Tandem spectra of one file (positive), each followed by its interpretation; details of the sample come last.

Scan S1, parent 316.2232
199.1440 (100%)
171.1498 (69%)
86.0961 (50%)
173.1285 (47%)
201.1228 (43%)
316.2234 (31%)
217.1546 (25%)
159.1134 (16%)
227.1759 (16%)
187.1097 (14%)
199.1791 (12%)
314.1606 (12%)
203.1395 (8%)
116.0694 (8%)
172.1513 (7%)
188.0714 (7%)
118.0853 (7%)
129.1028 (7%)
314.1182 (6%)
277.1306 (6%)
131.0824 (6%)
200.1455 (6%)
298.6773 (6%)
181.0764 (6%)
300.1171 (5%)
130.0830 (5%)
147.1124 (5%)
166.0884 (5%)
Likely formula C15H29N3O4 ([M+H]+, ion C15H30N3O4+). Confidence 0.94. Retention time: 105 s.
Annotated peaks: 86.0961 = C5H12N+ | 118.0853 = C5H12NO2+ (loss of C10H18N2O2) | 129.1028 = C6H13N2O+ (loss of C9H17NO3) | 131.0824 = C5H11N2O2+ (loss of C10H19NO2) | 147.1124 = C6H15N2O2+ (loss of C9H15NO2) | 159.1134 = C7H15N2O2+ (loss of C8H15NO2) | 171.1498 = C9H19N2O+ (loss of C6H11NO3) | 173.1285 = C8H17N2O2+ (loss of C7H13NO2) | 199.1440 = C10H19N2O2+ (loss of C5H11NO2) | 201.1228 = C9H17N2O3+ (loss of C6H13NO) | 203.1395 = C9H19N2O3+ (loss of C6H11NO) | 217.1546 = C10H21N2O3+ (loss of C5H9NO) | 227.1759 = C12H23N2O2+ (loss of C3H7NO2) | 316.2234 = C15H30N3O4+ (precursor)

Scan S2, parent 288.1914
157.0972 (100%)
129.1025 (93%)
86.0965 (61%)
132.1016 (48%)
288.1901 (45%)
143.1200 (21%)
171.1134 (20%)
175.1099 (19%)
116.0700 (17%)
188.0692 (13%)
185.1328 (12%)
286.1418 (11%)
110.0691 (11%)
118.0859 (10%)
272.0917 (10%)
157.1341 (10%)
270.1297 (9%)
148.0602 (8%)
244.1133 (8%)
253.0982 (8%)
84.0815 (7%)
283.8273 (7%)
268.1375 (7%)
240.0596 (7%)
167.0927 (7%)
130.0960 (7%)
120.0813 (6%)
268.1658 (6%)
Likely formula C13H25N3O4 ([M+H]+, ion C13H26N3O4+). Confidence 0.94. Retention time: 107 s.
Annotated peaks: 84.0815 = C5H10N+ | 86.0965 = C5H12N+ | 116.0700 = C5H10NO2+ (loss of C8H16N2O2) | 118.0859 = C5H12NO2+ (loss of C8H14N2O2) | 120.0813 = C8H10N+ (loss of C5H16N2O4) | 129.1025 = C6H13N2O+ (loss of C7H13NO3) | 132.1016 = C6H14NO2+ (loss of C7H12N2O2) | 148.0602 = C5H10NO4+ (loss of C8H16N2) | 157.0972 = C7H13N2O2+ (loss of C6H13NO2) | 157.1341 = C8H17N2O+ (loss of C5H9NO3) | 171.1134 = C8H15N2O2+ (loss of C5H11NO2) | 175.1099 = C10H13N3+• | 288.1901 = C13H26N3O4+ (precursor)
Candidates for C13H25N3O4 [M+H]+, with the chance of each: Gly-Val-Leu, CC(C)CC(NC(=O)C(NC(=O)CN)C(C)C)C(=O)O (0.16) | Gly-Leu-Val, CC(C)CC(NC(=O)CN)C(=O)NC(C(=O)O)C(C)C (0.11) | Gly-Val-Ile, CCC(C)C(NC(=O)C(NC(=O)CN)C(C)C)C(=O)O (0.09) | Gly-Ile-Val, CCC(C)C(NC(=O)CN)C(=O)NC(C(=O)O)C(C)C (0.07) | none of these (0.57)

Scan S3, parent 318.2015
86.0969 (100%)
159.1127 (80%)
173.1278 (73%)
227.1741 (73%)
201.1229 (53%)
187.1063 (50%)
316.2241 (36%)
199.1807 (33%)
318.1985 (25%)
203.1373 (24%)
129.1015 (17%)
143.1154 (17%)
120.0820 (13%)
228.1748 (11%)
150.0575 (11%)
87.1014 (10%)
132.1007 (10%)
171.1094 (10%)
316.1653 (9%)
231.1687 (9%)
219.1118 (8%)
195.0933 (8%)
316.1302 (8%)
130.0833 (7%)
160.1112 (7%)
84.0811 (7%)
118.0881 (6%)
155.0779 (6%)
Likely formula C14H27N3O5 ([M+H]+, ion C14H28N3O5+). Confidence 0.96. Retention time: 108 s.
Annotated peaks: 84.0811 = C5H10N+ | 86.0969 = C5H12N+ | 129.1015 = C6H13N2O+ (loss of C8H15NO4) | 159.1127 = C7H15N2O2+ (loss of C7H13NO3) | 160.1112 = C11H14N+ (loss of C3H14N2O5) | 173.1278 = C8H17N2O2+ (loss of C6H11NO3) | 199.1807 = C11H23N2O+ (loss of C3H5NO4) | 201.1229 = C9H17N2O3+ (loss of C5H11NO2) | 219.1118 = C12H15N2O2+ (loss of C2H13NO3) | 318.1985 = C14H28N3O5+ (precursor)

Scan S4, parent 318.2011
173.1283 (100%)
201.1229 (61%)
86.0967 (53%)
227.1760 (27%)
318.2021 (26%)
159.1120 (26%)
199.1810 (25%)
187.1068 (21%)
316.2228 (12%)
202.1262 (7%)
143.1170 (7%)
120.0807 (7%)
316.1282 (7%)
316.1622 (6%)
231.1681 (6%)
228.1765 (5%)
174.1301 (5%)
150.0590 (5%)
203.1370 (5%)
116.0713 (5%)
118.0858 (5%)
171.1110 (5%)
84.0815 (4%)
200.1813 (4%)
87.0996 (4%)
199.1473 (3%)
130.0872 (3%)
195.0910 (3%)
Likely formula C14H27N3O5 ([M+H]+, ion C14H28N3O5+). Confidence 0.96. Retention time: 109 s.
Annotated peaks: 86.0967 = C5H12N+ | 116.0713 = C5H10NO2+ | 118.0858 = C5H12NO2+ | 120.0807 = C8H10N+ (loss of C6H18N2O5) | 143.1170 = C7H15N2O+ (loss of C7H13NO4) | 159.1120 = C7H15N2O2+ (loss of C7H13NO3) | 173.1283 = C8H17N2O2+ (loss of C6H11NO3) | 187.1068 = C8H15N2O3+ (loss of C6H13NO2) | 199.1810 = C11H23N2O+ (loss of C3H5NO4) | 201.1229 = C9H17N2O3+ (loss of C5H11NO2) | 227.1760 = C12H23N2O2+ (loss of C2H5NO3) | 318.2021 = C14H28N3O5+ (precursor)

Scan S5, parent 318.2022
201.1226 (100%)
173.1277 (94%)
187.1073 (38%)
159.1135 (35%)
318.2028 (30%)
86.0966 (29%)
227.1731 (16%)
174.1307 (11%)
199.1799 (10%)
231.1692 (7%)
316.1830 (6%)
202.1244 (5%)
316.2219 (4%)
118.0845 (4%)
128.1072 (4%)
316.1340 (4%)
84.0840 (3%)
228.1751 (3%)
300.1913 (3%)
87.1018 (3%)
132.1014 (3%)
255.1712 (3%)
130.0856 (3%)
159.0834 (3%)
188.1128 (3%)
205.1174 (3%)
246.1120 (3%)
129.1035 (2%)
Likely formula C14H27N3O5 ([M+H]+, ion C14H28N3O5+). Likely class: Carboxylic acids and derivatives. Confidence 0.97. Retention time: 110 s.
Annotated peaks: 86.0966 = C5H12N+ | 159.1135 = C7H15N2O2+ (loss of C7H13NO3) | 173.1277 = C8H17N2O2+ (loss of C6H11NO3) | 187.1073 = C8H15N2O3+ (loss of C6H13NO2) | 199.1799 = C11H23N2O+ (loss of C3H5NO4) | 201.1226 = C9H17N2O3+ (loss of C5H11NO2) | 231.1692 = C11H23N2O3+ (loss of C3H5NO2) | 318.2028 = C14H28N3O5+ (precursor)

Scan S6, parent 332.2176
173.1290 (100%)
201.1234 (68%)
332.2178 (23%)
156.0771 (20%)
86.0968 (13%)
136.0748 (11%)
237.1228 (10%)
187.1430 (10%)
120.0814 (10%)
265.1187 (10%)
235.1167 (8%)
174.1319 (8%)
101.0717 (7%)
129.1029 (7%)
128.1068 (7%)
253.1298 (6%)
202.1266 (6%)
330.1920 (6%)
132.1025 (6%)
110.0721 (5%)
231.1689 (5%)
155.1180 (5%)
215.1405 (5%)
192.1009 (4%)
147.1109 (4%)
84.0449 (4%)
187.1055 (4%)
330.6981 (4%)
Likely formula C15H29N3O5 ([M+H]+, ion C15H30N3O5+). Likely class: Carboxylic acids and derivatives. Confidence 0.93. Retention time: 111 s.
Annotated peaks: 86.0968 = C5H12N+ | 101.0717 = C4H9N2O+ | 120.0814 = C8H10N+ | 128.1068 = C7H14NO+ | 129.1029 = C6H13N2O+ | 132.1025 = C6H14NO2+ | 136.0748 = C8H10NO+ (loss of C7H20N2O4) | 155.1180 = C8H15N2O+ (loss of C7H15NO4) | 156.0771 = C6H10N3O2+ (loss of C9H20O3) | 173.1290 = C8H17N2O2+ (loss of C7H13NO3) | 187.1430 = C9H19N2O2+ (loss of C6H11NO3) | 201.1234 = C9H17N2O3+ (loss of C6H13NO2) | 237.1228 = C12H17N2O3+ (loss of C3H13NO2) | 332.2178 = C15H30N3O5+ (precursor)
Candidates for C15H29N3O5 [M+H]+, with the chance of each: Ser-Leu-Leu, CC(C)CC(NC(=O)C(CC(C)C)NC(=O)C(N)CO)C(=O)O (0.23) | Ser-Leu-Ile, CCC(C)C(NC(=O)C(CC(C)C)NC(=O)C(N)CO)C(=O)O (0.09) | Ser-Ile-Leu, CCC(C)C(NC(=O)C(N)CO)C(=O)NC(CC(C)C)C(=O)O (0.07) | Ser-Ile-Ile, CCC(C)C(NC(=O)C(NC(=O)C(N)CO)C(C)CC)C(=O)O (0.05) | none of these (0.56)

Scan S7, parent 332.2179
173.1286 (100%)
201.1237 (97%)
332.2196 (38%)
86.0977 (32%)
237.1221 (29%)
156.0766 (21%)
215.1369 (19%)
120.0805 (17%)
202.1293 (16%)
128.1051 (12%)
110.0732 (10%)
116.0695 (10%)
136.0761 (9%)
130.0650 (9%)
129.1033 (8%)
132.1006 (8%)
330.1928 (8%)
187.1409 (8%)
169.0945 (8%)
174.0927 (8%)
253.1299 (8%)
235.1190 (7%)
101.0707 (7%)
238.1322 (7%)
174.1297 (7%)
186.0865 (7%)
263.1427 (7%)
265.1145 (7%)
Likely formula C15H29N3O5 ([M+H]+, ion C15H30N3O5+). Likely class: Carboxylic acids and derivatives. Confidence 0.93. Retention time: 112 s.
Annotated peaks: 101.0707 = C4H9N2O+ | 120.0805 = C8H10N+ | 130.0650 = C9H8N+ | 136.0761 = C8H10NO+ (loss of C7H20N2O4) | 156.0766 = C6H10N3O2+ (loss of C9H20O3) | 173.1286 = C8H17N2O2+ (loss of C7H13NO3) | 186.0865 = C7H12N3O3+ (loss of C8H18O2) | 201.1237 = C9H17N2O3+ (loss of C6H13NO2) | 332.2196 = C15H30N3O5+ (precursor)
Candidates for C15H29N3O5 [M+H]+, with the chance of each: Ser-Leu-Leu, CC(C)CC(NC(=O)C(CC(C)C)NC(=O)C(N)CO)C(=O)O (0.23) | Ser-Leu-Ile, CCC(C)C(NC(=O)C(CC(C)C)NC(=O)C(N)CO)C(=O)O (0.09) | Ser-Ile-Leu, CCC(C)C(NC(=O)C(N)CO)C(=O)NC(CC(C)C)C(=O)O (0.07) | Ser-Ile-Ile, CCC(C)C(NC(=O)C(NC(=O)C(N)CO)C(C)CC)C(=O)O (0.05) | none of these (0.56)

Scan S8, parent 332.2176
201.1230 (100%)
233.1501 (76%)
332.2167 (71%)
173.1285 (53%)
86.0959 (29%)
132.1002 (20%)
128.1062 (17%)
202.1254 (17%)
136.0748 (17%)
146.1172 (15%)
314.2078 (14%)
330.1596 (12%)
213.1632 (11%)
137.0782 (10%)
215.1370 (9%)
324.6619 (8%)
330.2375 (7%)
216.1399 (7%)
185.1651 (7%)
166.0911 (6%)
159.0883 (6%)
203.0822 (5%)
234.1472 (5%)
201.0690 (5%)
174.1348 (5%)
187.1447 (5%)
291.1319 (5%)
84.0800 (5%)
Likely formula C15H29N3O5 ([M+H]+, ion C15H30N3O5+). Confidence 0.94. Retention time: 119 s.
Annotated peaks: 84.0800 = C5H10N+ | 86.0959 = C5H12N+ | 128.1062 = C7H14NO+ | 136.0748 = C8H10NO+ (loss of C7H20N2O4) | 146.1172 = C7H16NO2+ (loss of C8H14N2O3) | 173.1285 = C8H17N2O2+ (loss of C7H13NO3) | 185.1651 = C10H21N2O+ (loss of C5H9NO4) | 187.1447 = C9H19N2O2+ (loss of C6H11NO3) | 201.1230 = C9H17N2O3+ (loss of C6H13NO2) | 233.1501 = C10H21N2O4+ (loss of C5H9NO) | 314.2078 = C15H28N3O4+ (loss of H2O) | 332.2167 = C15H30N3O5+ (precursor)

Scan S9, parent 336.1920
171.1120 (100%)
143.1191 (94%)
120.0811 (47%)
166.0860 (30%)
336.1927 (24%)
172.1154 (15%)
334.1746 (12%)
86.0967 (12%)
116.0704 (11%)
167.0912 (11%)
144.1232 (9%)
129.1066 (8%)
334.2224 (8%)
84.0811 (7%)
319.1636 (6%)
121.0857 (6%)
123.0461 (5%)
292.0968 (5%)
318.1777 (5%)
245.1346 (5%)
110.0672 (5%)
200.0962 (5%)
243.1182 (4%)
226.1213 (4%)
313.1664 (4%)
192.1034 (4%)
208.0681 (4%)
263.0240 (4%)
Likely formula C17H25N3O4 ([M+H]+, ion C17H26N3O4+). Confidence 0.93. Retention time: 127 s.
Annotated peaks: 84.0811 = C5H10N+ | 86.0967 = C5H12N+ | 116.0704 = C5H10NO2+ | 120.0811 = C8H10N+ | 166.0860 = C9H12NO2+ (loss of C8H14N2O2) | 171.1120 = C8H15N2O2+ (loss of C9H11NO2) | 336.1927 = C17H26N3O4+ (precursor)
Candidates for C17H25N3O4 [M+H]+, with the chance of each: Gly-Leu-Phe, CC(C)CC(NC(=O)CN)C(=O)NC(Cc1ccccc1)C(=O)O (0.10) | Leu-Gly-Phe, CC(C)CC(N)C(=O)NCC(=O)NC(Cc1ccccc1)C(=O)O (0.05) | Val-Ala-Phe, CC(NC(=O)C(N)C(C)C)C(=O)NC(Cc1ccccc1)C(=O)O (0.04) | none of these (0.81)

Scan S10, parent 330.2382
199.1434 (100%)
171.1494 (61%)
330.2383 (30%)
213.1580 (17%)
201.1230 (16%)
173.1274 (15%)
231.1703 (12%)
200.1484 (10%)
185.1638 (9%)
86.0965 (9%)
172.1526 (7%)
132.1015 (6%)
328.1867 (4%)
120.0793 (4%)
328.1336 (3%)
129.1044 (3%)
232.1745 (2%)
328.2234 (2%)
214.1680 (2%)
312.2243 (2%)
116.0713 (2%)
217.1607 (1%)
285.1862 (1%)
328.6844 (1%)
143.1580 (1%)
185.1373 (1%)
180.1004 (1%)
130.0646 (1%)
Likely formula C16H31N3O4 ([M+H]+, ion C16H32N3O4+). Confidence 0.99. Retention time: 127 s.
Annotated peaks: 86.0965 = C5H12N+ | 132.1015 = C6H14NO2+ (loss of C10H18N2O2) | 171.1494 = C9H19N2O+ (loss of C7H13NO3) | 173.1274 = C8H17N2O2+ (loss of C8H15NO2) | 185.1638 = C10H21N2O+ (loss of C6H11NO3) | 199.1434 = C10H19N2O2+ (loss of C6H13NO2) | 201.1230 = C9H17N2O3+ (loss of C7H15NO) | 231.1703 = C11H23N2O3+ (loss of C5H9NO) | 330.2383 = C16H32N3O4+ (precursor)
Candidates for C16H31N3O4 [M+H]+, with the chance of each: Val-Val-Ile, CCC(C)C(NC(=O)C(NC(=O)C(N)C(C)C)C(C)C)C(=O)O (0.17) | Val-Val-Leu, CC(C)CC(NC(=O)C(NC(=O)C(N)C(C)C)C(C)C)C(=O)O (0.12) | none of these (0.71)

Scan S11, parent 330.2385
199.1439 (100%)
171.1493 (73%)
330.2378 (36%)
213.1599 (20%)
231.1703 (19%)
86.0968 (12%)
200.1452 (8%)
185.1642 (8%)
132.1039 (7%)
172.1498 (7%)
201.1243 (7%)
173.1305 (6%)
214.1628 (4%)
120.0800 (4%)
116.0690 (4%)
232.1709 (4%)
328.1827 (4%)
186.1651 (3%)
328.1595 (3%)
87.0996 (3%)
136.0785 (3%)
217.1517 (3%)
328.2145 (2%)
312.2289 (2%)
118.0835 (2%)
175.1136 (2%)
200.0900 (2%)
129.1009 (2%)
Likely formula C16H31N3O4 ([M+H]+, ion C16H32N3O4+). Confidence 0.98. Retention time: 129 s.
Annotated peaks: 86.0968 = C5H12N+ | 171.1493 = C9H19N2O+ (loss of C7H13NO3) | 185.1642 = C10H21N2O+ (loss of C6H11NO3) | 199.1439 = C10H19N2O2+ (loss of C6H13NO2) | 213.1599 = C11H21N2O2+ (loss of C5H11NO2) | 231.1703 = C11H23N2O3+ (loss of C5H9NO) | 330.2378 = C16H32N3O4+ (precursor)
Candidates for C16H31N3O4 [M+H]+, with the chance of each: Val-Val-Ile, CCC(C)C(NC(=O)C(NC(=O)C(N)C(C)C)C(C)C)C(=O)O (0.16) | Val-Val-Leu, CC(C)CC(NC(=O)C(NC(=O)C(N)C(C)C)C(C)C)C(=O)O (0.12) | none of these (0.72)

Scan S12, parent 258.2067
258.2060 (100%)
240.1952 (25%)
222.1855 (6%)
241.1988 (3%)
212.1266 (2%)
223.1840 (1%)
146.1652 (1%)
Likely formula C14H27NO3 ([M+H]+, ion C14H28NO3+). Confidence 0.93. Retention time: 131 s.
Annotated peaks: 222.1855 = C14H24NO+ (loss of 2 H2O) | 240.1952 = C14H26NO2+ (loss of H2O) | 258.2060 = C14H28NO3+ (precursor)
Candidates for C14H27NO3 [M+H]+, with the chance of each: CC1NC(CCCCCCCC(=O)O)CCC1O (0.21) | none of these (0.79)

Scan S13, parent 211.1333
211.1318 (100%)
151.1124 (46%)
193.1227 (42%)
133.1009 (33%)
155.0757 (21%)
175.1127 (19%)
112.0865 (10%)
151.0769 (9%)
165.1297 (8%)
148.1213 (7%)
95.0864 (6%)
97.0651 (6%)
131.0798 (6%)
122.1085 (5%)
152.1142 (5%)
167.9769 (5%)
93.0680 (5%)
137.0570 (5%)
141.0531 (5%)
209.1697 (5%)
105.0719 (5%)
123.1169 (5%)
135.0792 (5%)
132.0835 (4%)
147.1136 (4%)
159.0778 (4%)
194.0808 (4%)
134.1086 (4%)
The ion is C12H19O3+. Confidence 1.00. Retention time: 138 s.
Annotated peaks: 95.0864 = C7H11+ (loss of C5H8O3) | 97.0651 = C6H9O+ (loss of C6H10O2) | 123.1169 = C9H15+ (loss of C3H4O3) | 133.1009 = C10H13+ (loss of C2H6O3) | 151.1124 = C10H15O+ (loss of C2H4O2) | 193.1227 = C12H17O2+ (loss of H2O) | 211.1318 = C12H19O3+ (precursor)
Candidates for C12H18O3 [M+H]+, with the chance of each: Jasmonic acid, CCC=CCC1C(=O)CCC1CC(=O)O (0.13) | Botryosphaerinone, CCC=CCC1CC(=O)CC1CC(=O)O (0.05) | none of these (0.82)

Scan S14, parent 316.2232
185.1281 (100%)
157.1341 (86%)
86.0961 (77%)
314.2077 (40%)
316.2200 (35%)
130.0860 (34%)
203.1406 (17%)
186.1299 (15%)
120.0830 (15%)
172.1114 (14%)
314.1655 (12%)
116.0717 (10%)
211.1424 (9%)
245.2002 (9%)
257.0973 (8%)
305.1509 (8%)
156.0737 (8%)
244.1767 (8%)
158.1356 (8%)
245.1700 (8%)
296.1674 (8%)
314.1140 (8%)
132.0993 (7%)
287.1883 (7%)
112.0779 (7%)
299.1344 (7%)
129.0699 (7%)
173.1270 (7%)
Likely formula C15H29N3O4 ([M+H]+, ion C15H30N3O4+). Confidence 0.94. Retention time: 139 s.
Annotated peaks: 86.0961 = C5H12N+ | 129.0699 = C10H9+ (loss of C5H21N3O4) | 130.0860 = C6H12NO2+ (loss of C9H18N2O2) | 157.1341 = C8H17N2O+ (loss of C7H13NO3) | 172.1114 = C12H14N+ (loss of C3H16N2O4) | 185.1281 = C9H17N2O2+ (loss of C6H13NO2) | 203.1406 = C12H17N3+• | 316.2200 = C15H30N3O4+ (precursor)
Candidates for C15H29N3O4 [M+H]+, with the chance of each: Ala-Leu-Leu, CC(C)CC(NC(=O)C(CC(C)C)NC(=O)C(C)N)C(=O)O (0.06) | Ala-Ile-Ile, CCC(C)C(NC(=O)C(NC(=O)C(C)N)C(C)CC)C(=O)O (0.04) | Ala-Leu-Ile, CCC(C)C(NC(=O)C(CC(C)C)NC(=O)C(C)N)C(=O)O (0.03) | Ala-Ile-Leu, CCC(C)C(NC(=O)C(C)N)C(=O)NC(CC(C)C)C(=O)O (0.03) | none of these (0.84)

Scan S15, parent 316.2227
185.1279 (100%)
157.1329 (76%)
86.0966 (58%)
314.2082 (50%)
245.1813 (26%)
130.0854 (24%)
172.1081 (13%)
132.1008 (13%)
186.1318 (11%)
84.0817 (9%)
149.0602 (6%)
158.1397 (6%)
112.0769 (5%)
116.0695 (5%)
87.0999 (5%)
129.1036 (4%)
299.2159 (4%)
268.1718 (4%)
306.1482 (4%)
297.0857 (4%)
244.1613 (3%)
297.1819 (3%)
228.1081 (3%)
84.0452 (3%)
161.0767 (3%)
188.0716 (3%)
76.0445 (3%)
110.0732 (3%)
Likely formula C15H29N3O4 ([M+H]+, ion C15H30N3O4+). Confidence 0.96. Retention time: 140 s.
Annotated peaks: 84.0817 = C5H10N+ | 86.0966 = C5H12N+ | 116.0695 = C5H10NO2+ | 130.0854 = C6H12NO2+ (loss of C9H18N2O2) | 149.0602 = C9H9O2+ (loss of C6H21N3O2) | 157.1329 = C8H17N2O+ (loss of C7H13NO3) | 172.1081 = C7H14N3O2+ (loss of C8H16O2) | 185.1279 = C9H17N2O2+ (loss of C6H13NO2)
Candidates for C15H29N3O4 [M+H]+, with the chance of each: Ala-Leu-Leu, CC(C)CC(NC(=O)C(CC(C)C)NC(=O)C(C)N)C(=O)O (0.06) | Ala-Ile-Ile, CCC(C)C(NC(=O)C(NC(=O)C(C)N)C(C)CC)C(=O)O (0.04) | Ala-Leu-Ile, CCC(C)C(NC(=O)C(CC(C)C)NC(=O)C(C)N)C(=O)O (0.03) | Ala-Ile-Leu, CCC(C)C(NC(=O)C(C)N)C(=O)NC(CC(C)C)C(=O)O (0.03) | none of these (0.84)

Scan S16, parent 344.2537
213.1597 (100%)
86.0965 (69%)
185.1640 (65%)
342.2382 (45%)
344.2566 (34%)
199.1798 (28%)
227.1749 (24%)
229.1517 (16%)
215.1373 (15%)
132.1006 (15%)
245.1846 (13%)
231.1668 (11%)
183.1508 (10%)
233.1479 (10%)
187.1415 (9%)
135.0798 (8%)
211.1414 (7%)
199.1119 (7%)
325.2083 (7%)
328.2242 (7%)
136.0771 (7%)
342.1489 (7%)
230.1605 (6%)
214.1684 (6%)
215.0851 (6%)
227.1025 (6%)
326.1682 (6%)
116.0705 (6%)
Likely formula C17H33N3O4 ([M+H]+, ion C17H34N3O4+). Confidence 0.97. Retention time: 143 s.
Annotated peaks: 86.0965 = C5H12N+ | 116.0705 = C5H10NO2+ | 135.0798 = C9H11O+ | 185.1640 = C10H21N2O+ (loss of C7H13NO3) | 199.1798 = C11H23N2O+ (loss of C6H11NO3) | 213.1597 = C11H21N2O2+ (loss of C6H13NO2) | 227.1749 = C12H23N2O2+ (loss of C5H11NO2) | 344.2566 = C17H34N3O4+ (precursor)

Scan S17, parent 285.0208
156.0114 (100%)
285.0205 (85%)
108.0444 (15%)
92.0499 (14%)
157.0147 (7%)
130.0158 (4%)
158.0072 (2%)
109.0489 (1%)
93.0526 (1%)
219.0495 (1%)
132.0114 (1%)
Sulfachloropyridazine, Nc1ccc(S(=O)(=O)Nc2ccc(Cl)nn2)cc1; C10H9ClN4O2S, [M+H]+. No standard was run. Likely class: Benzene and substituted derivatives. Confidence 0.91. Retention time: 146 s.
Annotated peaks: 92.0499 = C6H6N+ (loss of C4H4ClN3O2S) | 108.0444 = C6H6NO+ (loss of C4H4ClN3OS) | 130.0158 = C4H5ClN3+ (loss of C6H5NO2S) | 156.0114 = C6H6NO2S+ (loss of C4H4ClN3) | 285.0205 = C10H10ClN4O2S+ (precursor)
Candidates for C10H9ClN4O2S [M+H]+, with the chance of each: Sulfachloropyridazine, Nc1ccc(S(=O)(=O)Nc2ccc(Cl)nn2)cc1 (0.91) | Sulfaclozine, Nc1ccc(S(=O)(=O)Nc2cncc(Cl)n2)cc1 (0.04) | none of these (0.05)

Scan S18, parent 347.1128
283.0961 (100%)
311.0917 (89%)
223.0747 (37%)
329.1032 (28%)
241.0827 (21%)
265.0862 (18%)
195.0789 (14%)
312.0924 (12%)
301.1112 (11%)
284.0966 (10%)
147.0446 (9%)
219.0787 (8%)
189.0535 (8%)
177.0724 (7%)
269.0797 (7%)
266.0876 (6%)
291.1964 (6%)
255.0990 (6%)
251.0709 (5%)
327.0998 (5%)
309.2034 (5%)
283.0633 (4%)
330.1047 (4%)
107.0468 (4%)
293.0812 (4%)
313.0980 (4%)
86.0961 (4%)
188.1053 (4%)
Likely formula C18H18O7 ([M+H]+, ion C18H19O7+). Confidence 0.98. Retention time: 164 s.
Annotated peaks: 147.0446 = C9H7O2+ | 189.0535 = C11H9O3+ (loss of C7H10O4) | 223.0747 = C15H11O2+ (loss of C3H8O5) | 251.0709 = C16H11O3+ (loss of C2H8O4) | 265.0862 = C17H13O3+ (loss of CH6O4) | 269.0797 = C16H13O4+ (loss of C2H6O3) | 283.0961 = C17H15O4+ (loss of CH2O2 + H2O) | 311.0917 = C18H15O5+ (loss of 2 H2O)

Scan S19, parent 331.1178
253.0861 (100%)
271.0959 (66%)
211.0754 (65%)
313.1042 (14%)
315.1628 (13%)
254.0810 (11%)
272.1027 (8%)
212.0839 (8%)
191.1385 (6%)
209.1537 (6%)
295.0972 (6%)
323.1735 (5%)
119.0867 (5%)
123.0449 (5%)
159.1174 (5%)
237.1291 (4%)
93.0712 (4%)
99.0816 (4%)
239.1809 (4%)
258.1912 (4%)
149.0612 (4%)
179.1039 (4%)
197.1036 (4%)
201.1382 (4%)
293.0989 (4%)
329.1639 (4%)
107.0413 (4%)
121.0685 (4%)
The ion is C18H19O6+. Confidence 0.98. Retention time: 220 s.
Annotated peaks: 123.0449 = C7H7O2+ | 159.1174 = C12H15+ (loss of C6H4O6) | 211.0754 = C14H11O2+ (loss of C4H8O4) | 253.0861 = C16H13O3+ (loss of C2H6O3) | 271.0959 = C16H15O4+ (loss of C2H4O2) | 295.0972 = C18H15O4+ (loss of 2 H2O)

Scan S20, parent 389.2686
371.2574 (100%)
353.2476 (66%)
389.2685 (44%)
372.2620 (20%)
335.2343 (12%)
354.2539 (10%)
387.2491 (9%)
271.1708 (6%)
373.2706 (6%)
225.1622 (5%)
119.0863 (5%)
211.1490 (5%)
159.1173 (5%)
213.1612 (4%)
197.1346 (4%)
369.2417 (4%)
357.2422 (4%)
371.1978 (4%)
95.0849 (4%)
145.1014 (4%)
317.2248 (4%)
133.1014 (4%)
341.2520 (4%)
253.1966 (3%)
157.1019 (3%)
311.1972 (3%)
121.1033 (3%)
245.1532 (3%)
The ion is C24H37O4+. Likely class: Steroids and steroid derivatives. Confidence 1.00. Retention time: 233 s.
Annotated peaks: 95.0849 = C7H11+ | 119.0863 = C9H11+ | 159.1173 = C12H15+ | 353.2476 = C24H33O2+ (loss of 2 H2O) | 357.2422 = C23H33O3+ (loss of CH4O) | 371.2574 = C24H35O3+ (loss of H2O) | 389.2685 = C24H37O4+ (precursor)
Candidates, with the chance of each: 3beta-Hydroxy-11-oxo-5beta-chol-8-en-24-oic Acid, CC(CCC(=O)O)C1CCC2C3=C(C(=O)CC21C)C1(C)CCC(O)CC1CC3 as [M+H]+ (0.04) | 3,12-Diketocholanic acid, CC(CCC(=O)O)C1CCC2C3CCC4CC(=O)CCC4(C)C3CC(=O)C12C as [M+H]+ (0.04) | 3beta,7alpha,12alpha-Trihydroxychol-5-en-24-oic Acid, CC(CCC(=O)O)C1CCC2C3C(O)C=C4CC(O)CCC4(C)C3CC(O)C12C as [M+H-H2O]+ (0.03) | none of these (0.89)

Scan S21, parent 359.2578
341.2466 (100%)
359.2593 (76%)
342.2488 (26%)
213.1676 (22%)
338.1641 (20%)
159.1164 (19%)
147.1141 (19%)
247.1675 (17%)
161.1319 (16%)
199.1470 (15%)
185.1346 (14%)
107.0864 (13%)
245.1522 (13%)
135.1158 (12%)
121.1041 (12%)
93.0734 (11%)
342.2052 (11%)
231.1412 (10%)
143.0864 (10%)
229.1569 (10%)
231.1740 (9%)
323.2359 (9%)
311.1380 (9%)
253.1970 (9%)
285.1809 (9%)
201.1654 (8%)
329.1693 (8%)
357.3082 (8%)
The ion is C23H35O3+. Likely class: Steroids and steroid derivatives. Confidence 0.99. Retention time: 239 s.
Annotated peaks: 107.0864 = C8H11+ | 135.1158 = C10H15+ | 143.0864 = C11H11+ | 159.1164 = C12H15+ | 161.1319 = C12H17+ (loss of C11H18O3) | 199.1470 = C15H19+ (loss of C8H16O3) | 231.1740 = C16H23O+ (loss of C7H12O2) | 323.2359 = C23H31O+ (loss of 2 H2O) | 341.2466 = C23H33O2+ (loss of H2O) | 359.2593 = C23H35O3+ (precursor)

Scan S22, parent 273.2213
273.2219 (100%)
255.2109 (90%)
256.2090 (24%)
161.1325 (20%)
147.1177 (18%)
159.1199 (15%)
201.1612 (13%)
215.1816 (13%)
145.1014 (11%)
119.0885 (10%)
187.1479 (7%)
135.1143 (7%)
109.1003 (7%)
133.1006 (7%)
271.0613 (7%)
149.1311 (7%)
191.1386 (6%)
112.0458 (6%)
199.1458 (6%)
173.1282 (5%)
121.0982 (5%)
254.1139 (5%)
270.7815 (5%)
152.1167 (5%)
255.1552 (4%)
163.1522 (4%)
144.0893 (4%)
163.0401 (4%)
The ion is C19H29O+. Confidence 1.00. Retention time: 241 s.
Annotated peaks: 109.1003 = C8H13+ (loss of C11H16O) | 133.1006 = C10H13+ (loss of C9H16O) | 145.1014 = C11H13+ (loss of C8H16O) | 161.1325 = C12H17+ (loss of C7H12O) | 187.1479 = C14H19+ (loss of C5H10O) | 255.2109 = C19H27+ (loss of H2O) | 273.2219 = C19H29O+ (precursor)
Candidates, with the chance of each: Androsterone, CC12CCC3C(CCC4CC(O)CCC43C)C1CCC2=O as [M+H-H2O]+ (0.09) | Dihydrotestosterone, CC12CCC3C(CCC4CC(=O)CCC43C)C1CCC2O as [M+H-H2O]+ (0.09) | 5a-Androst-3-en-17-one, CC12CCC3C(CCC4C=CCCC43C)C1CCC2=O as [M+H]+ (0.05) | CC12CCC3C(CC=C4CCCCC43C)C1CCC2=O as [M+H]+ (0.04) | none of these (0.73)

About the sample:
Species: Mus musculus
Acquired on: maXis
Sample: treatment: saline control; material: cecum
Study: CalTech murine model autism study
